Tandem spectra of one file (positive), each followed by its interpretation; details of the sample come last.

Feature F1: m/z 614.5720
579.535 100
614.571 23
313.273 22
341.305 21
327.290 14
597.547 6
Level 3: DG 34:0 | C37H72O5 | [M+NH4]+. Retention time: 506 s.
Assigned peaks: 614.571 C37H76NO5+ (precursor); 597.547 C37H73O5+ loss of NH3; 579.535 C37H71O4+ loss of H2O + NH3; 341.305 C21H41O3+; 327.290 C20H39O3+; 313.273 C19H37O3+

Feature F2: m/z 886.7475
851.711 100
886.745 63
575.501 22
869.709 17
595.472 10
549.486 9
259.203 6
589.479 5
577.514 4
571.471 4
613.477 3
Tentative composition C55H100NO7+. Retention time: 540 s.
Assigned peaks: 886.745 C55H100NO7+ (precursor); 851.711 C55H95O6+ loss of H2O + NH3; 575.501 C37H67O4+; 571.471 C37H63O4+; 549.486 C35H65O4+

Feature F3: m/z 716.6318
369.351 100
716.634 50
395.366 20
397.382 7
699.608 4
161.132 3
CE 22:5, C49H78O2, [M+NH4]+; cholesteryl ester by its class-specific fragments. Double-bond position and branching are not determined. Retention time: 643 s.
Assigned peaks: 716.634 C49H82NO2+ (precursor); 397.382 C29H49+; 395.366 C29H47+; 369.351 C27H45+

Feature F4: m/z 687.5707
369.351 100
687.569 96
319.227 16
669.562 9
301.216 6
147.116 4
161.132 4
Formula only (level 4): ion C47H75O3+; adduct uncertain. Retention time: 512 s.
Assigned peaks: 687.569 C47H75O3+ (precursor); 669.562 C47H73O2+ loss of H2O; 369.351 C27H45+; 319.227 C20H31O3+; 301.216 C20H29O2+; 161.132 C12H17+; 147.116 C11H15+

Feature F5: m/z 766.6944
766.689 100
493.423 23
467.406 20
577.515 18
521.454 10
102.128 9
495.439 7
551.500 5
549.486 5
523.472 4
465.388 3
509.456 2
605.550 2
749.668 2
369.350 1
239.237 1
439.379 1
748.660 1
Ion formula C47H92NO6+; adduct and structure open. Class: Glycerolipids. (p = 1.00). Retention time: 593 s.
Assigned peaks: 766.689 C47H92NO6+ (precursor); 749.668 C47H89O6+ loss of NH3; 605.550 C39H73O4+; 551.500 C35H67O4+; 549.486 C35H65O4+; 523.472 C33H63O4+; 521.454 C33H61O4+; 509.456 C32H61O4+; 495.439 C31H59O4+; 493.423 C31H57O4+; 369.350 C27H45+

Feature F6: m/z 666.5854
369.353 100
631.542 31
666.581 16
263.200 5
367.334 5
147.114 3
C44H76NO3+; most likely C44H72O3 as [M+NH4]+. No structure assigned. Class: Steroids and steroid derivatives. (p = 0.99). Retention time: 537 s.
Assigned peaks: 666.581 C44H76NO3+ (precursor); 631.542 C44H71O2+ loss of H2O + NH3; 369.353 C27H45+; 263.200 C17H27O2+
Candidates for C44H72O3 [M+NH4]+, with the chance of each: CCCCCc1ccc(CCCCCCCC(=O)OC2CCC3(C)C(=CCC4C3CCC3(C)C(C(C)CCCC(C)C)CCC43)C2)o1: 0.11; CCCCCc1cc(C)c(CCCCCCC(=O)OC2CCC3(C)C(=CCC4C3CCC3(C)C(C(C)CCCC(C)C)CCC43)C2)o1: 0.05; CCCc1cc(C)c(CCCCCCCCC(=O)OC2CCC3(C)C(=CCC4C3CCC3(C)C(C(C)CCCC(C)C)CCC43)C2)o1: 0.05; CCCCCCCc1cc(C)c(CCCCC(=O)OC2CCC3(C)C(=CCC4C3CCC3(C)C(C(C)CCCC(C)C)CCC43)C2)o1: 0.05; none of these: 0.74

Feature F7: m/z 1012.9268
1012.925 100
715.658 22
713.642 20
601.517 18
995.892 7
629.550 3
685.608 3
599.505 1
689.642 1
Ion formula C65H122NO6+; adduct and structure open. Class: Glycerolipids. (p = 1.00). Retention time: 685 s.
Assigned peaks: 1012.925 C65H122NO6+ (precursor); 715.658 C47H87O4+; 713.642 C47H85O4+; 689.642 C45H85O4+; 629.550 C41H73O4+; 601.517 C39H69O4+; 599.505 C39H67O4+

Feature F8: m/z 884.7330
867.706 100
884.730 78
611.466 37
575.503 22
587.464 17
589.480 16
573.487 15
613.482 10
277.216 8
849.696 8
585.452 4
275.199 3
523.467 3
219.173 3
C55H98NO7+; most likely C55H94O7 as [M+NH4]+. No structure assigned. Class: Glycerolipids. (p = 0.98). Retention time: 542 s.
Assigned peaks: 884.730 C55H98NO7+ (precursor); 867.706 C55H95O7+ loss of NH3; 849.696 C55H93O6+ loss of H2O + NH3; 613.482 C39H65O5+; 611.466 C39H63O5+; 589.480 C37H65O5+; 587.464 C37H63O5+; 575.503 C37H67O4+; 573.487 C37H65O4+; 277.216 C18H29O2+

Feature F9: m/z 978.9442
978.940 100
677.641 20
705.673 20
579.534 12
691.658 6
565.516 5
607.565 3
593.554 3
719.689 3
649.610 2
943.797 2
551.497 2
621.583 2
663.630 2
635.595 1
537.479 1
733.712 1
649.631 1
[M+NH4]+ of TG 59:0, C62H120O6 (rule-based lipid annotation). Retention time: 725 s.
Assigned peaks: 978.940 C62H124NO6+ (precursor); 719.689 C47H91O4+; 705.673 C46H89O4+; 691.658 C45H87O4+; 677.641 C44H85O4+; 663.630 C43H83O4+; 649.610 C42H81O4+; 635.595 C41H79O4+; 621.583 C40H77O4+; 607.565 C39H75O4+; 593.554 C38H73O4+; 579.534 C37H71O4+; 565.516 C36H69O4+

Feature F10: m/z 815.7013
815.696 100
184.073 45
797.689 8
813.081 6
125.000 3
Level 3: SM 42:1;O2 | C47H95N2O6P | [M+H]+. Retention time: 494 s.
Assigned peaks: 815.696 C47H96N2O6P+ (precursor); 797.689 C47H94N2O5P+ loss of H2O; 184.073 C5H15NO4P+; 125.000 C2H6O4P+

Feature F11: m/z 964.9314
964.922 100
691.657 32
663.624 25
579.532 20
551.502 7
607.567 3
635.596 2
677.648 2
Tentative composition C61H122NO6+. Retention time: 711 s.
Assigned peaks: 964.922 C61H122NO6+ (precursor); 691.657 C45H87O4+; 677.648 C44H85O4+; 635.596 C41H79O4+; 607.567 C39H75O4+; 579.532 C37H71O4+; 551.502 C35H67O4+

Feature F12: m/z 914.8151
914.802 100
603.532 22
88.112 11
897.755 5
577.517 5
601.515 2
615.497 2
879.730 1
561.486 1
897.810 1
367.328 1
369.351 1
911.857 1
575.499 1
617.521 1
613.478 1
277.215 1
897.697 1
Ion formula C58H108NO6+; adduct and structure open. Class: Glycerolipids. (p = 0.99). Retention time: 603 s.
Assigned peaks: 615.497 C39H67O5+; 603.532 C39H71O4+; 577.517 C37H69O4+; 561.486 C36H65O4+; 369.351 C27H45+

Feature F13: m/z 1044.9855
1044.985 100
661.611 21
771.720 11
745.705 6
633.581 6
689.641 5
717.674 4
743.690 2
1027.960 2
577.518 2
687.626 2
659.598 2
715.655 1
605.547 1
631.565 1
Tentative composition C67H130NO6+. Retention time: 731 s.
Assigned peaks: 1044.985 C67H130NO6+ (precursor); 1027.960 C67H127O6+ loss of NH3; 771.720 C51H95O4+; 745.705 C49H93O4+; 743.690 C49H91O4+; 717.674 C47H89O4+; 689.641 C45H85O4+; 687.626 C45H83O4+; 661.611 C43H81O4+; 659.598 C43H79O4+; 633.581 C41H77O4+; 605.547 C39H73O4+; 577.518 C37H69O4+

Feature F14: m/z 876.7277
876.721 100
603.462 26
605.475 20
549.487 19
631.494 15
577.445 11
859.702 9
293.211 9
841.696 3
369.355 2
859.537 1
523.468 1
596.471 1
Tentative: TG 50:4;O2 (C53H94O8, [M+NH4]+). (triacylglycerol). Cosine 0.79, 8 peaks. Retention time: 522 s.
Assigned peaks: 876.721 C53H98NO8+ (precursor); 859.702 C53H95O8+ loss of NH3; 631.494 C39H67O6+; 605.475 C37H65O6+; 603.462 C37H63O6+; 577.445 C35H61O6+; 549.487 C35H65O4+; 293.211 C18H29O3+

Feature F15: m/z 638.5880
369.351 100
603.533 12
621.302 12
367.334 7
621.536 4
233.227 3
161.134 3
cholesteryl ester; CE 16:2; C43H72O2; [M+NH4]+. Double-bond position and branching are not determined. Retention time: 633 s.
Assigned peaks: 369.351 C27H45+; 367.334 C27H43+

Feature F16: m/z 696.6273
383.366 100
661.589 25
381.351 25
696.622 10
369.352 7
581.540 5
Level 4: C46H82NO3+. Retention time: 570 s.
Assigned peaks: 696.622 C46H82NO3+ (precursor); 661.589 C46H77O2+ loss of H2O + NH3; 383.366 C28H47+; 381.351 C28H45+; 369.352 C27H45+

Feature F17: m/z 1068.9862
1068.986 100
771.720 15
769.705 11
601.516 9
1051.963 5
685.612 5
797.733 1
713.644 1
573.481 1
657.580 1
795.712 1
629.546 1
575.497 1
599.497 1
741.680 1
C69H130NO6+; most likely C69H126O6 as [M+NH4]+. No structure assigned. (p = 0.96). Retention time: 722 s.
Assigned peaks: 1068.986 C69H130NO6+ (precursor); 1051.963 C69H127O6+ loss of NH3; 771.720 C51H95O4+; 769.705 C51H93O4+; 713.644 C47H85O4+; 685.612 C45H81O4+; 657.580 C43H77O4+; 601.516 C39H69O4+

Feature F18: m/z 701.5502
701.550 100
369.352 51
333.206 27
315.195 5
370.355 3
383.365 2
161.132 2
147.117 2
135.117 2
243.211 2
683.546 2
Ion formula C47H73O4+; adduct and structure open. Class: Steroids and steroid derivatives. (p = 0.91). Retention time: 505 s.
Assigned peaks: 701.550 C47H73O4+ (precursor); 383.365 C28H47+; 369.352 C27H45+; 333.206 C20H29O4+; 315.195 C20H27O3+; 161.132 C12H17+; 147.117 C11H15+

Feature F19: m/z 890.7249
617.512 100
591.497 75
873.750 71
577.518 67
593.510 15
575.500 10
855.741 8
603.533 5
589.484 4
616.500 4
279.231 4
Tentative composition C57H96NO6+. Retention time: 576 s.
Assigned peaks: 617.512 C39H69O5+; 603.533 C39H71O4+; 591.497 C37H67O5+; 589.484 C37H65O5+; 577.518 C37H69O4+

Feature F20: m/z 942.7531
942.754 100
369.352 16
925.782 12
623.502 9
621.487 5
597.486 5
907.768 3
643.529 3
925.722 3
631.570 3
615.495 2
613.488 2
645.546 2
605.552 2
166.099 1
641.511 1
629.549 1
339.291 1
[M+NH4]+ of TG 58:11, C61H96O6 (rule-based lipid annotation). Retention time: 591 s.
Assigned peaks: 942.754 C61H100NO6+ (precursor); 645.546 C41H73O5+; 643.529 C41H71O5+; 641.511 C41H69O5+; 629.549 C41H73O4+; 623.502 C41H67O4+; 621.487 C41H65O4+; 615.495 C39H67O5+; 613.488 C42H63NO2+•; 605.552 C39H73O4+; 597.486 C39H65O4+; 369.352 C27H45+; 339.291 C21H39O3+

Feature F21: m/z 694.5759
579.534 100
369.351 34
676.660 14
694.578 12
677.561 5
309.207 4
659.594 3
C45H76NO4+; most likely C45H72O4 as [M+NH4]+. No structure assigned. Class: Steroids and steroid derivatives. (p = 0.91). Retention time: 521 s.
Assigned peaks: 694.578 C45H76NO4+ (precursor); 579.534 C37H71O4+; 369.351 C27H45+

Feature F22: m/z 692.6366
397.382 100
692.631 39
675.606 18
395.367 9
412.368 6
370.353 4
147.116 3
C47H82NO2+; most likely C47H78O2 as [M+NH4]+. No structure assigned. Class: Steroids and steroid derivatives. (p = 0.99). Retention time: 574 s.
Assigned peaks: 692.631 C47H82NO2+ (precursor); 675.606 C47H79O2+ loss of NH3; 397.382 C29H49+; 395.367 C29H47+
Candidates for C47H78O2 [M+NH4]+, with the chance of each: CCCCCC=CCC=CCC=CCCCCC(=O)OC1CCC2(C)C(=CCC3C2CCC2(C)C(C(C)CCC(CC)C(C)C)CCC32)C1: 0.49; CCC=CCC=CCC=CCCCCCCCCC(=O)OC1CCC2(C)C(=CCC3C2CCC2(C)C(C(C)CCC(C)C(C)C)CCC32)C1: 0.04; none of these: 0.47

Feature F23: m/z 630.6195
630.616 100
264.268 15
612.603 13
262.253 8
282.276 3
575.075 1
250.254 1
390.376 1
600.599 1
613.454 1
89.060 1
Lipid: Cer 42:2;O2 (C42H81NO3, [M+H-H2O]+). Retention time: 578 s.
Assigned peaks: 630.616 C42H80NO2+ (precursor); 264.268 C18H34N+; 262.253 C18H32N+; 250.254 C17H32N+

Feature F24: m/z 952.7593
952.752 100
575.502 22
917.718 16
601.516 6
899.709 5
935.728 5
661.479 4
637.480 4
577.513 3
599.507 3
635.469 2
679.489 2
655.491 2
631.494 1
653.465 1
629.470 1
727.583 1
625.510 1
Ion formula C57H103NNaO8+; adduct and structure open. Another ion of the same compound would help confirm this. (p = 0.92). Retention time: 517 s.
Assigned peaks: 952.752 C57H103NNaO8+ (precursor); 935.728 C57H100NaO8+ loss of NH3; 679.489 C41H68NaO6+; 637.480 C39H66NaO5+; 599.507 C39H67O4+; 577.513 C35H70NaO4+

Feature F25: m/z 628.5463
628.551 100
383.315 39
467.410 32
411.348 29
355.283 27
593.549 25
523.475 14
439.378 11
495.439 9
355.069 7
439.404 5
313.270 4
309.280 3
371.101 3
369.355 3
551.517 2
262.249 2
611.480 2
Ion formula C37H74NO6+; adduct and structure open. Class: Glycerolipids. (p = 1.00). Retention time: 501 s.
Assigned peaks: 628.551 C37H74NO6+ (precursor); 495.439 C31H59O4+; 467.410 C29H55O4+; 439.378 C27H51O4+; 411.348 C25H47O4+; 383.315 C23H43O4+; 355.283 C21H39O4+; 309.280 C20H37O2+

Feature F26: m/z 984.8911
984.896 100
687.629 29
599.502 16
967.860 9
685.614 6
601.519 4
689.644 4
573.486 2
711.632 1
Ion formula C63H118NO6+; adduct and structure open. (p = 1.00). Retention time: 673 s.
Assigned peaks: 984.896 C63H118NO6+ (precursor); 711.632 C47H83O4+; 689.644 C45H85O4+; 687.629 C45H83O4+; 685.614 C45H81O4+; 601.519 C39H69O4+; 599.502 C39H67O4+; 573.486 C37H65O4+

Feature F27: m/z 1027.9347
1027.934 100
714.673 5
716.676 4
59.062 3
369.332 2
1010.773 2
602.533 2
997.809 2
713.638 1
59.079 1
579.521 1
Ion formula C65H123N2O6+; adduct and structure open. Another ion of the same compound would help confirm this. (p = 0.96). Retention time: 685 s.
Assigned peaks: 1027.934 C65H123N2O6+ (precursor); 716.676 C43H90NO6+; 713.638 C42H85N2O6+; 602.533 C35H72NO6+

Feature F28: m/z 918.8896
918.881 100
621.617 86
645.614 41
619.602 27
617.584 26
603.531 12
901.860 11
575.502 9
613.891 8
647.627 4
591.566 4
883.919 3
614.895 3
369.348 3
Tentative composition C59H116NO5+. Retention time: 695 s.
Assigned peaks: 918.881 C59H116NO5+ (precursor); 901.860 C59H113O5+ loss of NH3; 645.614 C43H81O3+; 621.617 C41H81O3+; 619.602 C41H79O3+; 617.584 C41H77O3+

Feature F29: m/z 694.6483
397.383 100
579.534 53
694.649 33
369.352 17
Ion formula C47H84NO2+; adduct and structure open. Class: Steroids and steroid derivatives. (p = 1.00). Retention time: 663 s.
Assigned peaks: 694.649 C47H84NO2+ (precursor); 579.534 C40H69NO+•; 397.383 C29H49+; 369.352 C27H45+

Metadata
Method: reversed phase LC-QTOF
Run type: pooled QC
Project: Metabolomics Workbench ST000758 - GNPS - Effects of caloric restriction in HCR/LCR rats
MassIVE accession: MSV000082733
